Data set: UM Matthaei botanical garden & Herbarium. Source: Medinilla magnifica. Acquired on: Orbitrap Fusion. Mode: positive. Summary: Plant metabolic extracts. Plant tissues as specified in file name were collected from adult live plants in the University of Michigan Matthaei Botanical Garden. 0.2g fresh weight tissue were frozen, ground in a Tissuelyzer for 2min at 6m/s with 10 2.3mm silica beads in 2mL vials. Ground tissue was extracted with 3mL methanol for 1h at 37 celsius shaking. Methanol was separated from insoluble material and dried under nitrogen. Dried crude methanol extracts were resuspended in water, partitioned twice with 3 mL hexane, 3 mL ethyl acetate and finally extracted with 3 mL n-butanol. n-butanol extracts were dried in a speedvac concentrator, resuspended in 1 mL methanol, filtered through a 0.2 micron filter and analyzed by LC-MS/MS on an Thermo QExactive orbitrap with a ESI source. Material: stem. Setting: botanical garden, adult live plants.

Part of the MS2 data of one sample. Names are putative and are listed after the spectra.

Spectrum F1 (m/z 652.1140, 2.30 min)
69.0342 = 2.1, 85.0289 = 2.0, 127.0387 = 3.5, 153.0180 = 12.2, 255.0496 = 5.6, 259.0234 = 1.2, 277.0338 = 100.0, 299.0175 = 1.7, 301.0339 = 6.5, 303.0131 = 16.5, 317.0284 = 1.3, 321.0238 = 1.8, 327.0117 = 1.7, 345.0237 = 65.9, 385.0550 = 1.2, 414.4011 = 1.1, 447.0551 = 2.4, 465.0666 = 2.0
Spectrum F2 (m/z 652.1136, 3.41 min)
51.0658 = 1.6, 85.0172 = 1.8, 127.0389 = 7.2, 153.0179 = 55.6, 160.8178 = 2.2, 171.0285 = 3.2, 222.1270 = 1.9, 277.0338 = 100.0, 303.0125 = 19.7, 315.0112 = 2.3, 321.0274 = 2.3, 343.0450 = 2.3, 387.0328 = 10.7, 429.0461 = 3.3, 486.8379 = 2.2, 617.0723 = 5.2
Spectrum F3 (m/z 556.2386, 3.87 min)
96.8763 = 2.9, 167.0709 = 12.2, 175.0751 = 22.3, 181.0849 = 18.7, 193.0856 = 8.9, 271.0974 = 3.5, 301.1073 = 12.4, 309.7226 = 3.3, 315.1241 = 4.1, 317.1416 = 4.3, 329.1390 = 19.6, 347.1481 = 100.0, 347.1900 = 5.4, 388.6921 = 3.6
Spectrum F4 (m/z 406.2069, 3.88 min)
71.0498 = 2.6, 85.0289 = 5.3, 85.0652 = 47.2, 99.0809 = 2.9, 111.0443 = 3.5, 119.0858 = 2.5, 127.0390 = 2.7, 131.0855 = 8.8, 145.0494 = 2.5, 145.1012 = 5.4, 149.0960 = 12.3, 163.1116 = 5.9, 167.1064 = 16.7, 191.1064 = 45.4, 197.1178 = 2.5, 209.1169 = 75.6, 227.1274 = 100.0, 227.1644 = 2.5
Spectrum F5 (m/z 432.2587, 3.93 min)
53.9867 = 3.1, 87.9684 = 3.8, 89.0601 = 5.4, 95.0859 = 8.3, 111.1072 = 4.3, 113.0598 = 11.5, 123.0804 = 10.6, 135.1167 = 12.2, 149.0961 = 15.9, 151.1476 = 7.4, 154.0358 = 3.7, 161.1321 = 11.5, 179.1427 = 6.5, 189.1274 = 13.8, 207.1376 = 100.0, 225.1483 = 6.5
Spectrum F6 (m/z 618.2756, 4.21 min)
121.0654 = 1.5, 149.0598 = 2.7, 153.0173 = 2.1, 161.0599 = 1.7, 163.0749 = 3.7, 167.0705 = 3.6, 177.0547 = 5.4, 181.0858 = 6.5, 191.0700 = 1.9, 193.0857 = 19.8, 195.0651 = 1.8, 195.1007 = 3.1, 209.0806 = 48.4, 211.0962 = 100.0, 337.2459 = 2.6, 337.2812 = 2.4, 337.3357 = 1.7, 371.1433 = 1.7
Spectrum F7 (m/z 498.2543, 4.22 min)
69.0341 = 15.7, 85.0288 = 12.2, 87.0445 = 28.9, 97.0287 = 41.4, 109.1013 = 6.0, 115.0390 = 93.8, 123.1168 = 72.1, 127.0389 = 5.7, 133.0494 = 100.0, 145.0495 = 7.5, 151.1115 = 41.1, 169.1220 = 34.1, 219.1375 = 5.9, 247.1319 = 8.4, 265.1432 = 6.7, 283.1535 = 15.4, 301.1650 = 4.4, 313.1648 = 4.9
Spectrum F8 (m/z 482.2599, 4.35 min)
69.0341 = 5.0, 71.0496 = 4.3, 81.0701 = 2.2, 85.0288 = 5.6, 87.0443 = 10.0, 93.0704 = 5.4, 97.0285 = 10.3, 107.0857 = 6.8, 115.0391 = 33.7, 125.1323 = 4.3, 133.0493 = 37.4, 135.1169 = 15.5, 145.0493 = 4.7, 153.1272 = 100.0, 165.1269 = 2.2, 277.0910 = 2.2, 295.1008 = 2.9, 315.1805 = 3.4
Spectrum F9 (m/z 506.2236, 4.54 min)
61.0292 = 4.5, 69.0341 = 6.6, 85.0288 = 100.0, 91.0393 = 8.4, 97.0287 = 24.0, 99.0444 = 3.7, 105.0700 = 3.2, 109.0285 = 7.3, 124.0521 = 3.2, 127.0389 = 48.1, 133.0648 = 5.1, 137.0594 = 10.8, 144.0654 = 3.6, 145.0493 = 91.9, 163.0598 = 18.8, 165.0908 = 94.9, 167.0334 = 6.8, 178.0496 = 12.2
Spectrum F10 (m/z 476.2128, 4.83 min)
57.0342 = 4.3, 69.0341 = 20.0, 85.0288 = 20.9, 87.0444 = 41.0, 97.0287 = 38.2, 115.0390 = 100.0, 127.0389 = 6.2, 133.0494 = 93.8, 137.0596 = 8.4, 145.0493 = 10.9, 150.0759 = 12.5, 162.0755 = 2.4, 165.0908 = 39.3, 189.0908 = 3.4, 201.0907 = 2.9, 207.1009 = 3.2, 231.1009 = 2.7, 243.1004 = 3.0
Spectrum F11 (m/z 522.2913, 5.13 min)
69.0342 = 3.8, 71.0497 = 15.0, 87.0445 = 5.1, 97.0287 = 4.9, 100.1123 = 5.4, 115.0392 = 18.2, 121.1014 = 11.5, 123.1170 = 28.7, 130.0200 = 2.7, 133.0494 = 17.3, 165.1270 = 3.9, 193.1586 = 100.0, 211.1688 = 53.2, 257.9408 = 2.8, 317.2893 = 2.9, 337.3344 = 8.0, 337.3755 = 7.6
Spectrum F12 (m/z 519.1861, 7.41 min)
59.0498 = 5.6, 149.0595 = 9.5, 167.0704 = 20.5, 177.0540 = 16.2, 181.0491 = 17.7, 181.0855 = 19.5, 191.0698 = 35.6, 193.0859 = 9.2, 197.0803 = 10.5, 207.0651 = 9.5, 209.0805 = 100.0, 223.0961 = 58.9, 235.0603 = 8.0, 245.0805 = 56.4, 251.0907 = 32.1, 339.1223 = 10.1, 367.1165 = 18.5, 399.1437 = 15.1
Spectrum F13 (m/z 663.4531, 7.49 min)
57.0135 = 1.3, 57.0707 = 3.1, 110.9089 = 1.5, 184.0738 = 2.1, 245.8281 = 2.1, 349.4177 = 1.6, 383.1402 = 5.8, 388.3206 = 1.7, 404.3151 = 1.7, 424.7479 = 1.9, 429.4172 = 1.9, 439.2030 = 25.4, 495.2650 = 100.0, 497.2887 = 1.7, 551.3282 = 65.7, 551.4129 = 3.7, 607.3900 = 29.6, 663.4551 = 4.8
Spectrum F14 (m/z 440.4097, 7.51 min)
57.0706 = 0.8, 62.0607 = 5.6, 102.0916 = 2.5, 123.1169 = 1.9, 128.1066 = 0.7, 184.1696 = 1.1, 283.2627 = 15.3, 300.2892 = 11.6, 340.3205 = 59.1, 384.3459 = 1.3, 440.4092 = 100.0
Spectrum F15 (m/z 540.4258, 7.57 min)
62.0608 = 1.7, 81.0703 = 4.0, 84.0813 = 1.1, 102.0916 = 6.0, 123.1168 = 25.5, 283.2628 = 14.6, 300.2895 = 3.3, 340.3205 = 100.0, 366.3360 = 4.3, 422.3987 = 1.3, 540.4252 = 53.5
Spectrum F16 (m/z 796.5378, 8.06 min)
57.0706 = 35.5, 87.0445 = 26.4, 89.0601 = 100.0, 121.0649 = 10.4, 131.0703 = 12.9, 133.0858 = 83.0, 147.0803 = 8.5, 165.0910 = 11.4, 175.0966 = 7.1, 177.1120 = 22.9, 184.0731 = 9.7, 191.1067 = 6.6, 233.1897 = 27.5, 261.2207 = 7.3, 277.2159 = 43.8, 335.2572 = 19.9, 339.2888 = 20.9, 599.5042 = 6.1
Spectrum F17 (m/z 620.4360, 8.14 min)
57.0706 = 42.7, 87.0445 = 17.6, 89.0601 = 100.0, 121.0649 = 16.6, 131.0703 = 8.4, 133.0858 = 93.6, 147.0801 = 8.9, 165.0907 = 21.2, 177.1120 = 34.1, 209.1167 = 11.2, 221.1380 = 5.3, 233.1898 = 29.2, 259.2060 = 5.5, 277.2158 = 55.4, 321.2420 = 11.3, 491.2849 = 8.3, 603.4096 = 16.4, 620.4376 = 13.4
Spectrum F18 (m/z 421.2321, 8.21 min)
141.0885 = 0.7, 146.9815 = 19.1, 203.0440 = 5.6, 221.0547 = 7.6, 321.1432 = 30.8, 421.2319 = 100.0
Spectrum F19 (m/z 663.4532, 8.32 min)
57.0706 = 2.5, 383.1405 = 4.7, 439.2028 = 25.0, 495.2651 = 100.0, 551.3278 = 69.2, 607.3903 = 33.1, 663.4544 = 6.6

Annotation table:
F1 (652.1140): C27H22O18, [M+NH4]+: Corilagin or an isomer (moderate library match). O=C(OC1OC2COC(=O)c3cc(O)c(O)c(O)c3-c3c(cc(O)c(O)c3O)C(=O)OC(C2O)C1O)c1cc(O)c(O)c(O)c1. Belongs to Tannins.
Peaks: 465.0666 = C20H17O13+; 321.0238 = C14H9O9+; 277.0338 = C13H9O7+; 127.0387 = C6H7O3+; 85.0289 = C4H5O2+
F2 (652.1136): Likely formula C27H22O18 ([M+NH4]+, ion C27H26NO18+). Likely class: Tannins. Estimated probability 0.97.
Peaks: 277.0338 = C13H9O7+; 153.0179 = C7H5O4+; 127.0389 = C6H7O3+
Chance of each structure for C27H22O18 [M+NH4]+: Strictinin, O=C(OC1OC2COC(=O)c3cc(O)c(O)c(O)c3-c3c(cc(O)c(O)c3O)C(=O)OC2C(O)C1O)c1cc(O)c(O)c(O)c1, p=10%; sanguiin h4, O=C(OC1OC(CO)C(O)C2OC(=O)c3cc(O)c(O)c(O)c3-c3c(cc(O)c(O)c3O)C(=O)OC12)c1cc(O)c(O)c(O)c1, p=5%; O=C(OC1C(O)OC2COC(=O)c3cc(O)c(O)c(O)c3-c3c(cc(O)c(O)c3O)C(=O)OC2C1O)c1cc(O)c(O)c(O)c1, p=4%; Hippomannin A, O=CC(OC(=O)c1cc(O)c(O)c(O)c1)C(O)C1OC(=O)c2cc(O)c(O)c(O)c2-c2c(cc(O)c(O)c2O)C(=O)OCC1O, p=4%; not listed, p=77%
F3 (556.2386): Likely formula C26H34O12 ([M+NH4]+, ion C26H38NO12+). Likely class: 2-arylbenzofuran flavonoids.
Peaks: 347.1481 = C19H23O6+; 329.1390 = C19H21O5+; 315.1241 = C18H19O5+; 301.1073 = C17H17O5+; 193.0856 = C11H13O3+; 175.0751 = C11H11O2+; 167.0709 = C9H11O3+
F4 (406.2069): [M+NH4]+, C18H28O9, O=C(O)CC1CCC(=O)C1CC=CCCOC1OC(CO)C(O)C(O)C1O, 12:4+3O fatty acyl hexoside [level 2] Regioisomers cannot be ruled out by MS2. Class: Lipids and lipid-like molecules > Fatty Acyls.
Peaks: 227.1274 = C12H19O4+; 209.1169 = C12H17O3+; 197.1178 = C11H17O3+; 191.1064 = C12H15O2+; 167.1064 = C10H15O2+; 163.1116 = C11H15O+; 149.0960 = C10H13O+; 145.1012 = C11H13+; 145.0494 = C6H9O4+; 131.0855 = C10H11+; 127.0390 = C6H7O3+; 111.0443 = C6H7O2+; 99.0809 = C6H11O+; 85.0652 = C5H9O+; 85.0289 = C4H5O2+; 71.0498 = C4H7O+
F5 (432.2587): Likely formula C21H34O8 ([M+NH4]+, ion C21H38NO8+). Estimated probability 0.93.
Peaks: 225.1483 = C13H21O3+; 207.1376 = C13H19O2+; 189.1274 = C13H17O+; 179.1427 = C12H19O+; 161.1321 = C12H17+; 151.1476 = C11H19+; 149.0961 = C10H13O+; 135.1167 = C10H15+; 123.0804 = C8H11O+; 113.0598 = C6H9O2+; 95.0859 = C7H11+; 89.0601 = C4H9O2+
F6 (618.2756): Likely formula C28H40O14 ([M+NH4]+, ion C28H44NO14+). Likely class: Lignan glycosides. Estimated probability 0.99.
Peaks: 211.0962 = C11H15O4+; 209.0806 = C11H13O4+; 193.0857 = C11H13O3+; 181.0858 = C10H13O3+; 177.0547 = C10H9O3+
Chance of each structure for C28H40O14 [M+NH4]+: COc1cc(C(OC2OC(CO)C(O)C(O)C2O)C(CO)Oc2c(OC)cc(CCCO)cc2OC)cc(OC)c1O (in silico), p=6%; COc1cc(CCCO)cc(OC)c1OC(CO)C(O)c1cc(OC)c(OC2OC(CO)C(O)C(O)C2O)c(OC)c1 (in silico), p=4%; COc1cc(C(O)C(COC2OC(CO)C(O)C(O)C2O)Oc2c(OC)cc(CCCO)cc2OC)cc(OC)c1O (in silico), p=3%; not listed, p=87%
F7 (498.2543): Likely formula C21H36O12 ([M+NH4]+, ion C21H40NO12+). Estimated probability 0.97.
Peaks: 301.1650 = C15H25O6+; 265.1432 = C15H21O4+; 247.1319 = C15H19O3+; 219.1375 = C14H19O2+; 169.1220 = C10H17O2+; 151.1115 = C10H15O+; 145.0495 = C6H9O4+; 133.0494 = C5H9O4+; 127.0389 = C6H7O3+; 123.1168 = C9H15+; 115.0390 = C5H7O3+; 109.1013 = C8H13+; 97.0287 = C5H5O2+; 87.0445 = C4H7O2+; 85.0288 = C4H5O2+; 69.0341 = C4H5O+
F8 (482.2599): Likely formula C21H36O11 ([M+NH4]+, ion C21H40NO11+). Estimated probability 0.97.
Peaks: 153.1272 = C10H17O+; 145.0493 = C6H9O4+; 135.1169 = C10H15+; 133.0493 = C5H9O4+; 125.1323 = C9H17+; 115.0391 = C5H7O3+; 107.0857 = C8H11+; 97.0285 = C5H5O2+; 93.0704 = C7H9+; 87.0443 = C4H7O2+; 85.0288 = C4H5O2+; 71.0496 = C4H7O+; 69.0341 = C4H5O+
Chance of each structure for C21H36O11 [M+NH4]+: C=CC1(C)CCC(C(C)(C)OC2OC(COC3OCC(O)(CO)C3O)C(O)C(O)C2O)O1, p=13%; CC1(C)C2CCC(O)(COC3OC(COC4OCC(O)(CO)C4O)C(O)C(O)C3O)C1C2, p=4%; CC1(C)OC2(C)CCC1CC2OC1OC(COC2OCC(O)(CO)C2O)C(O)C(O)C1O, p=4%; Linalool oxide D 3-[apiosyl-(1->6)-glucoside], C=CC1(C)CCC(OC2OC(COC3OCC(O)(CO)C3O)C(O)C(O)C2O)C(C)(C)O1, p=4%; not listed, p=75%
F9 (506.2236): Level 3: related to the [M+NH4]+ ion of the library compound, C=CCc1ccc(OC2OC(COC3OC(CO)C(O)C(O)C3O)C(O)C(O)C2O)c(O)c1, with +CH2 (+14.0157 Da). Formula C22H32O12, [M+NH4]+. Suggests one more CH2 (methylated form or homolog). The scaffold is a hypothesis.
Peaks: 165.0908 = C10H13O2+; 163.0598 = C6H11O5+; 145.0493 = C6H9O4+; 137.0594 = C8H9O2+; 133.0648 = C9H9O+; 127.0389 = C6H7O3+; 109.0285 = C6H5O2+; 105.0700 = C8H9+; 99.0444 = C5H7O2+; 97.0287 = C5H5O2+; 91.0393 = C3H7O3+; 85.0288 = C4H5O2+; 69.0341 = C4H5O+; 61.0292 = C2H5O2+
F10 (476.2128): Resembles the [M+NH4]+ spectrum of a known compound (CC(C)=CCc1cc(OC2OC(COC3OCC(O)(CO)C3O)C(O)C(O)C2O)ccc1O, m/z 490.2283); the precursor differs by -CH2. So [M+NH4]+ of C21H30O11. Most simply one CH2 fewer (demethylated form or lower homolog), position undetermined. The formula is firmer than the structure.
Peaks: 231.1009 = C14H15O3+; 207.1009 = C12H15O3+; 189.0908 = C12H13O2+; 165.0908 = C10H13O2+; 150.0759 = C5H12NO4+; 145.0493 = C6H9O4+; 133.0494 = C5H9O4+; 127.0389 = C6H7O3+; 115.0390 = C5H7O3+; 97.0287 = C5H5O2+; 87.0444 = C4H7O2+; 85.0288 = C4H5O2+; 69.0341 = C4H5O+; 57.0342 = C3H5O+
F11 (522.2913): Likely formula C24H40O11 ([M+NH4]+, ion C24H44NO11+).
Peaks: 211.1688 = C13H23O2+; 193.1586 = C13H21O+; 133.0494 = C5H9O4+; 123.1170 = C9H15+; 121.1014 = C9H13+; 115.0392 = C5H7O3+; 97.0287 = C5H5O2+; 87.0445 = C4H7O2+; 71.0497 = C4H7O+
F12 (519.1861): Composition C26H31O11+; not identified further.
Peaks: 399.1437 = C22H23O7+; 367.1165 = C21H19O6+; 339.1223 = C20H19O5+; 251.0907 = C13H15O5+; 245.0805 = C14H13O4+; 235.0603 = C12H11O5+; 223.0961 = C12H15O4+; 209.0805 = C11H13O4+; 207.0651 = C11H11O4+; 197.0803 = C10H13O4+; 193.0859 = C11H13O3+; 191.0698 = C11H11O3+; 181.0855 = C10H13O3+; 181.0491 = C9H9O4+; 177.0540 = C10H9O3+; 167.0704 = C9H11O3+; 149.0595 = C9H9O2+; 59.0498 = C3H7O+
F13 (663.4531): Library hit: Tris(2,4-di-tert-butylphenyl)phosphate; C42H63O4P; [M+H]+; CC(C)(C)c1ccc(OP(=O)(Oc2ccc(C(C)(C)C)cc2C(C)(C)C)Oc2ccc(C(C)(C)C)cc2C(C)(C)C)c(C(C)(C)C)c1. Class: Organic acids and derivatives > Organic phosphoric acids and derivatives.
Peaks: 663.4551 = precursor; 607.3900 = C38H56O4P+ (C4H8 lost); 551.3282 = C34H48O4P+; 495.2650 = C30H40O4P+; 439.2030 = C26H32O4P+; 383.1402 = C22H24O4P+
F14 (440.4097): Likely formula C27H53NO3 ([M+H]+, ion C27H54NO3+). Likely class: Fatty Acyls.
Peaks: 440.4092 = precursor; 340.3205 = C21H42NO2+; 300.2892 = C18H38NO2+; 283.2627 = C18H35O2+; 102.0916 = C5H12NO+; 62.0607 = C2H8NO+
Chance of each structure for C27H53NO3 [M+H]+: CCCCCCCCCCCCCCCC(=O)OCCN1C(C)(C)CC(O)CC1(C)C (in silico), p=20%; not listed, p=80%
F15 (540.4258): Composition C31H58NO6+; not identified further. Likely class: Fatty Acyls. Estimated probability 0.99.
Peaks: 540.4252 = precursor; 366.3360 = C23H44NO2+; 340.3205 = C21H42NO2+; 283.2628 = C18H35O2+; 123.1168 = C9H15+; 102.0916 = C5H12NO+
F16 (796.5378): Likely formula C40H74O14 ([M+NH4]+, ion C40H78NO14+). Likely class: Benzene and substituted derivatives. Estimated probability 0.97.
Peaks: 599.5042 = C39H67O4+; 339.2888 = C21H39O3+; 335.2572 = C21H35O3+; 277.2159 = C18H29O2+; 261.2207 = C18H29O+; 233.1897 = C16H25O+; 191.1067 = C12H15O2+; 177.1120 = C8H17O4+; 175.0966 = C8H15O4+; 165.0910 = C10H13O2+; 147.0803 = C10H11O+; 133.0858 = C6H13O3+; 131.0703 = C6H11O3+; 121.0649 = C8H9O+; 89.0601 = C4H9O2+; 87.0445 = C4H7O2+; 57.0706 = C4H9+
Chance of each structure for C40H74O14 [M+NH4]+: Triton X-100.13, CC(C)(C)CC(C)(C)c1ccc(OCCOCCOCCOCCOCCOCCOCCOCCOCCOCCOCCOCCOCCO)cc1, p=48%; CCCCCCCCc1ccc(OCCOCCOCCOCCOCCOCCOCCOCCOCCOCCOCCOCCOCCO)cc1, p=15%; not listed, p=37%
F17 (620.4360): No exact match. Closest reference: Nonoxynol-9, CCCCCCCCCc1ccc(OCCOCCOCCOCCOCCOCCOCCOCCOCCO)cc1 ([M+NH4]+ 634.4525), shifted by -14.0157 (-CH2). Ion C32H62NO10+, neutral C32H58O10. Most simply one CH2 fewer (demethylated form or lower homolog), position undetermined. The scaffold is a hypothesis.
Peaks: 620.4376 = precursor; 603.4096 = C32H59O10+ (NH3 lost); 491.2849 = C24H43O10+; 321.2420 = C20H33O3+; 277.2158 = C18H29O2+; 259.2060 = C18H27O+; 233.1898 = C16H25O+; 221.1380 = C10H21O5+; 209.1167 = C12H17O3+; 177.1120 = C8H17O4+; 165.0907 = C10H13O2+; 147.0801 = C10H11O+; 133.0858 = C6H13O3+; 131.0703 = C6H11O3+; 121.0649 = C8H9O+; 89.0601 = C4H9O2+; 87.0445 = C4H7O2+; 57.0706 = C4H9+
F18 (421.2321): Likely formula C18H39O7P ([M+Na]+, ion C18H39NaO7P+). Likely class: Organic phosphoric acids and derivatives. Estimated probability 1.00.
Peaks: 421.2319 = precursor; 321.1432 = C12H27NaO6P+; 221.0547 = C6H15NaO5P+; 203.0440 = C6H13NaO4P+; 146.9815 = C2H5NaO4P+
Chance of each structure for C18H39O7P [M+Na]+: Tri(butoxyethyl)phosphate, CCCCOCCOP(=O)(OCCOCCCC)OCCOCCCC, p=17%; not listed, p=83%
F19 (663.4532): [M+H]+ of Tris(2,4-di-tert-butylphenyl)phosphate (C42H63O4P); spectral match. CC(C)(C)c1ccc(OP(=O)(Oc2ccc(C(C)(C)C)cc2C(C)(C)C)Oc2ccc(C(C)(C)C)cc2C(C)(C)C)c(C(C)(C)C)c1. (Organic phosphoric acids and derivatives).
Peaks: 663.4544 = precursor; 607.3903 = C38H56O4P+ (C4H8 lost); 551.3278 = C34H48O4P+; 495.2651 = C30H40O4P+; 439.2028 = C26H32O4P+; 383.1405 = C22H24O4P+
